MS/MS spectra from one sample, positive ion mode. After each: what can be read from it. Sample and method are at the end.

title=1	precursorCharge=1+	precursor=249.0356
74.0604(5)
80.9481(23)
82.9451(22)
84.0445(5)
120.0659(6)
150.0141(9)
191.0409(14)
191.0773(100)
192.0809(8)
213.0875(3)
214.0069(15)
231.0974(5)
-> Not annotated. Retention 0.5 min.

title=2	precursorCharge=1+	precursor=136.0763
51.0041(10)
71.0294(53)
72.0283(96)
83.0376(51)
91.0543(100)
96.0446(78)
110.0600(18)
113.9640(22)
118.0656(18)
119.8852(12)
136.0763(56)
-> Ion formula C8H10NO+; adduct and structure open. Confidence 0.99. Retention 0.3 min.
Peaks:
- 136.0763: precursor
- 118.0656: C8H8N+ loss of H2O
- 110.0600: C6H8NO+ loss of C2H2
- 96.0446: C5H6NO+ loss of C3H4
- 91.0543: C7H7+ loss of CH3NO

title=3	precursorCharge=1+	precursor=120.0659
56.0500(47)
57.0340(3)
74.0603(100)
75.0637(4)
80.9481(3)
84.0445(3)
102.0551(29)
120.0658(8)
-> C4H10NO3+; most likely C4H9NO3 as [M+H]+. No structure assigned. Class: Carboxylic acids and derivatives. Confidence 1.00. Retention 0.5 min.
Peaks:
- 120.0658: precursor
- 102.0551: C4H8NO2+ loss of H2O
- 74.0603: C3H8NO+ loss of CH2O2
- 56.0500: C3H6N+ loss of CH2O2 + H2O
Structure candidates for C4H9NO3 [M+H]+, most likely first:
- 0.16 threonine, CC(O)C(N)C(=O)O
- 0.84 other

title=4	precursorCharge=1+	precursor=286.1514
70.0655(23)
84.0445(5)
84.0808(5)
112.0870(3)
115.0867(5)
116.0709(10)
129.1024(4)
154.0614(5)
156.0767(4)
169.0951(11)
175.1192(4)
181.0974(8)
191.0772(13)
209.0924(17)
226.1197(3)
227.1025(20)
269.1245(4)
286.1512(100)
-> C11H20N5O4+; most likely C11H19N5O4 as [M+H]+. No structure assigned. Confidence 0.84. Retention 0.6 min.
Peaks:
- 286.1512: precursor
- 269.1245: C11H17N4O4+ loss of NH3
- 227.1025: C10H15N2O4+ loss of CH5N3
- 226.1197: C10H16N3O3+ loss of CH4N2O
- 209.0924: C10H13N2O3+ loss of CH7N3O
- 191.0772: C5H11N4O4+ loss of C6H9N
- 181.0974: C9H13N2O2+
- 175.1192: C6H15N4O2+
- 156.0767: C6H10N3O2+
- 154.0614: C6H8N3O2+
- 129.1024: C6H13N2O+
- 116.0709: C5H10NO2+
- 115.0867: C5H11N2O+
- 112.0870: C5H10N3+
- 84.0808: C5H10N+
- 84.0445: C4H6NO+
- 70.0655: C4H8N+
Structure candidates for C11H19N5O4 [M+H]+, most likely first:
- 0.33 NC(N)=NCCCC(NC(=O)C1CCC(=O)N1)C(=O)O
- 0.28 cyclo(L-arginyl-glutamyl), N=C(N)NCCCC1NC(=O)C(CCC(=O)O)NC1=O
- 0.39 other

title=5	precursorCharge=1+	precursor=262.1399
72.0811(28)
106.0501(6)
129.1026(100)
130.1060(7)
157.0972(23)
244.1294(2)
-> C10H20N3O5+; most likely C10H19N3O5 as [M+H]+. No structure assigned. Confidence 0.94. Retention 0.6 min.
Peaks:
- 157.0972: C7H13N2O2+
- 129.1026: C6H13N2O+
- 106.0501: C3H8NO3+
- 72.0811: C4H10N+

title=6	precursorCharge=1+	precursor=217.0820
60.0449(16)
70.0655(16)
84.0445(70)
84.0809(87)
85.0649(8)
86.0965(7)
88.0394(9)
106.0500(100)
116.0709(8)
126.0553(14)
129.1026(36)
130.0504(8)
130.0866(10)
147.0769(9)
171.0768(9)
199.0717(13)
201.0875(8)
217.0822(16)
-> Ion formula C8H13N2O5+; adduct and structure open. Confidence 1.00. Retention 0.6 min.
Peaks:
- 217.0822: precursor
- 199.0717: C8H11N2O4+ loss of H2O
- 171.0768: C7H11N2O3+ loss of CH2O2
- 147.0769: C5H11N2O3+ loss of C3H2O2
- 130.0866: C6H12NO2+ loss of C2HNO3
- 130.0504: C5H8NO3+ loss of C3H5NO2
- 129.1026: C6H13N2O+ loss of C2O4
- 126.0553: C6H8NO2+ loss of C2H5NO3
- 116.0709: C5H10NO2+
- 106.0500: C3H8NO3+
- 88.0394: C3H6NO2+
- 86.0965: C5H12N+
- 85.0649: C5H9O+
- 84.0809: C5H10N+
- 84.0445: C4H6NO+
- 70.0655: C4H8N+
- 60.0449: C2H6NO+

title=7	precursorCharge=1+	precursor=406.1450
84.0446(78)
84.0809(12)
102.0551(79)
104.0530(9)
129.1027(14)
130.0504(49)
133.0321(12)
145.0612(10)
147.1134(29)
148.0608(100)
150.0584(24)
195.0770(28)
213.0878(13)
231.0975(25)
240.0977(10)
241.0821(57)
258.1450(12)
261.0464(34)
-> C15H24N3O10+; most likely C15H23N3O10 as [M+H]+. No structure assigned. Confidence 0.95. Retention 0.6 min.
Peaks:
- 258.1450: C11H20N3O4+
- 241.0821: C10H13N2O5+
- 240.0977: C10H14N3O4+
- 231.0975: C9H15N2O5+
- 213.0878: C9H13N2O4+
- 195.0770: C9H11N2O3+
- 148.0608: C5H10NO4+
- 147.1134: C6H15N2O2+
- 145.0612: C5H9N2O3+
- 130.0504: C5H8NO3+
- 129.1027: C6H13N2O+
- 102.0551: C4H8NO2+
- 84.0809: C5H10N+
- 84.0446: C4H6NO+
Structure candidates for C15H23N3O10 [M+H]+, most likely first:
- 0.49 H-Glu-Glu-Glu-OH, NC(CCC(=O)O)C(=O)NC(CCC(=O)O)C(=O)NC(CCC(=O)O)C(=O)O
- 0.03 NC(CCC(=O)O)C(=O)OC(=O)CCC(N)C(=O)OC(=O)C(N)CCC(=O)O
- 0.48 other

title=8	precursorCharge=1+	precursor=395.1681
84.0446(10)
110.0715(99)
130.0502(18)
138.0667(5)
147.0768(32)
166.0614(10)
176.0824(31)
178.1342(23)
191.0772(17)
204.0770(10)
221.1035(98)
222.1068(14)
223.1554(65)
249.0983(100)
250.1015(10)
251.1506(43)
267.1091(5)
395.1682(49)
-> C16H23N6O6+; most likely C16H22N6O6 as [M+H]+. No structure assigned. Confidence 0.90. Retention 0.5 min.
Peaks:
- 395.1682: precursor
- 267.1091: C11H15N4O4+
- 249.0983: C11H13N4O3+
- 221.1035: C10H13N4O2+
- 204.0770: C10H10N3O2+
- 191.0772: C5H11N4O4+
- 178.1342: C10H16N3+
- 176.0824: C9H10N3O+
- 166.0614: C7H8N3O2+
- 147.0768: C5H11N2O3+
- 138.0667: C6H8N3O+
- 130.0502: C5H8NO3+
- 110.0715: C5H8N3+
- 84.0446: C4H6NO+
Structure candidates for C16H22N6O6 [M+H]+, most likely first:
- 0.21 NC(=O)CCC(NC(=O)C(Cc1cnc[nH]1)NC(=O)C1CCC(=O)N1)C(=O)O (in silico)
- 0.79 other

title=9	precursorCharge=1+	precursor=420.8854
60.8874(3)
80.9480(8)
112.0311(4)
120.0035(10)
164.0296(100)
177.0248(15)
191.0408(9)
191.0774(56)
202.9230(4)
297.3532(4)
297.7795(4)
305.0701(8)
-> Unknown. Retention 0.5 min.

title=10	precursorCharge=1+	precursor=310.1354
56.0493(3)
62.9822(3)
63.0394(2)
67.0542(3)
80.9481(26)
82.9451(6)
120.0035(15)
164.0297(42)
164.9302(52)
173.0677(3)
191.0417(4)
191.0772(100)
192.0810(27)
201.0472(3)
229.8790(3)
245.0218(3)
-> No confident match or formula. Retention 0.5 min.

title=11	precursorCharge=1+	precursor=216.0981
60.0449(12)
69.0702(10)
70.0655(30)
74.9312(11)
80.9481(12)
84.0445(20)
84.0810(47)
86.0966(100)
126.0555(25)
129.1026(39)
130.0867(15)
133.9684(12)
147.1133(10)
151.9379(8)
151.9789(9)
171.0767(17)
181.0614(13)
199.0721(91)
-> Ion formula C8H14N3O4+; adduct and structure open. Confidence 0.97. Retention 0.5 min.
Peaks:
- 199.0721: C8H11N2O4+ loss of NH3
- 181.0614: C8H9N2O3+ loss of H2O + NH3
- 171.0767: C7H11N2O3+ loss of CH3NO
- 130.0867: C6H12NO2+ loss of C2H2N2O2
- 129.1026: C6H13N2O+ loss of C2HNO3
- 126.0555: C6H8NO2+ loss of C2H6N2O2
- 86.0966: C5H12N+
- 84.0810: C5H10N+
- 84.0445: C4H6NO+
- 70.0655: C4H8N+
- 69.0702: C5H9+
- 60.0449: C2H6NO+

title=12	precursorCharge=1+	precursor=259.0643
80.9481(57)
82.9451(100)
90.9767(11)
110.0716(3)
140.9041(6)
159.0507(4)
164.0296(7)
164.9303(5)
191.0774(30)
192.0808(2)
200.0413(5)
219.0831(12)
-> Unknown. Retention 0.5 min.

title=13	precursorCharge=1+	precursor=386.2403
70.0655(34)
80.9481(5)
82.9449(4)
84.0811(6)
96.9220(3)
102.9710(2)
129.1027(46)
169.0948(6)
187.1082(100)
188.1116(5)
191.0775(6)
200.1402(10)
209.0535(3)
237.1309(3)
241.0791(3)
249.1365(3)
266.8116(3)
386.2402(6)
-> C17H32N5O5+; most likely C17H31N5O5 as [M+H]+. No structure assigned. Confidence 0.97. Retention 0.5 min.
Peaks:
- 386.2402: precursor
- 200.1402: C9H18N3O2+
- 191.0775: C5H11N4O4+
- 187.1082: C8H15N2O3+
- 129.1027: C6H13N2O+
- 84.0811: C5H10N+
- 70.0655: C4H8N+
Structure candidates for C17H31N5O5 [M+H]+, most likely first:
- 0.14 CC(NC(=O)C1CCCN1C(=O)C(C)NC(=O)C(N)CCCCN)C(=O)O (in silico)
- 0.03 CC(N)C(=O)NC(CCCCN)C(=O)N1CCCC1C(=O)NC(C)C(=O)O (in silico)
- 0.83 other

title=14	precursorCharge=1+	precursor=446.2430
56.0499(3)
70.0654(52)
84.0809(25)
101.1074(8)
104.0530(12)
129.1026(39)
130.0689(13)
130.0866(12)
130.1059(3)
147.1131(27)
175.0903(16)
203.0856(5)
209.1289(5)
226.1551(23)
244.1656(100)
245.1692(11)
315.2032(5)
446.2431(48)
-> C19H36N5O5S+; most likely C19H35N5O5S as [M+H]+. No structure assigned. Confidence 0.99. Retention 0.6 min.
Peaks:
- 446.2431: precursor
- 315.2032: C14H27N4O4+
- 244.1656: C11H22N3O3+
- 226.1551: C11H20N3O2+
- 209.1289: C11H17N2O2+
- 175.0903: C7H15N2OS+
- 147.1131: C6H15N2O2+
- 130.0866: C6H12NO2+
- 130.0689: C6H12NS+
- 129.1026: C6H13N2O+
- 104.0530: C4H10NS+
- 101.1074: C5H13N2+
- 84.0809: C5H10N+
- 70.0654: C4H8N+
Structure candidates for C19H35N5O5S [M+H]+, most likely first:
- 0.23 CSCCC(N)C(=O)NC(C)C(=O)N1CCCC1C(=O)NC(CCCCN)C(=O)O (in silico)
- 0.77 other

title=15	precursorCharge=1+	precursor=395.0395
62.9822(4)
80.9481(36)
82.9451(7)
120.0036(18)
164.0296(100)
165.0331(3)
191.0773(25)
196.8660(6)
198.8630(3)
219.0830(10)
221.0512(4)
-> Unknown. Retention 0.5 min.

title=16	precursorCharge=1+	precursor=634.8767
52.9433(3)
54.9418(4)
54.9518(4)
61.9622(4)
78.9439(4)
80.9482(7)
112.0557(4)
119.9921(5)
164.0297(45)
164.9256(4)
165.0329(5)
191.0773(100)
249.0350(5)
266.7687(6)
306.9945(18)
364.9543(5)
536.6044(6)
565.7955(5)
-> No annotation. Retention 0.5 min.

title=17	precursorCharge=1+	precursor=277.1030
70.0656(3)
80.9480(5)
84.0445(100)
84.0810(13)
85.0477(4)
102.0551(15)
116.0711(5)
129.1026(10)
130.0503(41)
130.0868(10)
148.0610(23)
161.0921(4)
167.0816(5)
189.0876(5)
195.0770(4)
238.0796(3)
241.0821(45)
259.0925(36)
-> C10H17N2O7+; most likely C10H16N2O7 as [M+H]+. No structure assigned. Class: Carboxylic acids and derivatives. Confidence 0.92. Retention 0.6 min.
Peaks:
- 259.0925: C10H15N2O6+ loss of H2O
- 241.0821: C10H13N2O5+ loss of 2 H2O
- 195.0770: C9H11N2O3+ loss of CH6O4
- 189.0876: C7H13N2O4+ loss of C3H4O3
- 167.0816: C8H11N2O2+
- 148.0610: C5H10NO4+
- 130.0868: C6H12NO2+
- 130.0503: C5H8NO3+
- 129.1026: C6H13N2O+
- 116.0711: C5H10NO2+
- 102.0551: C4H8NO2+
- 84.0810: C5H10N+
- 84.0445: C4H6NO+
Structure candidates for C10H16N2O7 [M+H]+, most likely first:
- 0.19 Glu-glu, NC(CCC(=O)O)C(=O)NC(CCC(=O)O)C(=O)O
- 0.04 .gamma.-Glutamyl-L-glutamic Acid, NC(CCC(=O)NC(CCC(=O)O)C(=O)O)C(=O)O
- 0.77 other

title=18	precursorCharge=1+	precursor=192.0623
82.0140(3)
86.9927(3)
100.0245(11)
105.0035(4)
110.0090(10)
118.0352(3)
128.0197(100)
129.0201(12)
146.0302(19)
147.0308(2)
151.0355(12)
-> No annotation. Retention 0.4 min.

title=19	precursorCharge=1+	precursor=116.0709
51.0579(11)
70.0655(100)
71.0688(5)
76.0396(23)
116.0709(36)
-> Ion formula C5H10NO2+; adduct and structure open. Possibly formed in the source. Confidence 0.99. Retention 0.5 min.
Peaks:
- 116.0709: precursor
- 76.0396: C2H6NO2+ loss of C3H4
- 70.0655: C4H8N+ loss of CH2O2

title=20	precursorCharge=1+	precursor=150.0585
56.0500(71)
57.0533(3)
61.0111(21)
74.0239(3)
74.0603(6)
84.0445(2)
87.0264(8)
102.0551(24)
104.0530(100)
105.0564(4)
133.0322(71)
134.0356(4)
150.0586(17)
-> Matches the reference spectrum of Methionine. Formula C5H11NO2S, ion [M+H]+, structure CSCCC(N)C(=O)O. Retention 0.6 min.
Peaks:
- 150.0586: precursor
- 133.0322: C5H9O2S+ loss of NH3
- 104.0530: C4H10NS+ loss of CH2O2
- 102.0551: C4H8NO2+ loss of CH4S
- 87.0264: C4H7S+ loss of CH5NO2
- 84.0445: C4H6NO+ loss of CH6OS
- 74.0603: C3H8NO+ loss of C2H4OS
- 74.0239: C2H4NO2+ loss of C3H8S
- 61.0111: C2H5S+ loss of C3H7NO2
- 56.0500: C3H6N+ loss of C2H6O2S

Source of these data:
Source: Staphylococcus aureus
MS platform: Q Exactive
Preparation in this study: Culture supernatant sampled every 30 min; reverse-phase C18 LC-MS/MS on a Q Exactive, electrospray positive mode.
This injection: time: 150 min; material: culture supernatant; method: C18 reverse phase, positive ESI, Q Exactive; medium: cation-adjusted Mueller-Hinton broth; strain: USA300
Title: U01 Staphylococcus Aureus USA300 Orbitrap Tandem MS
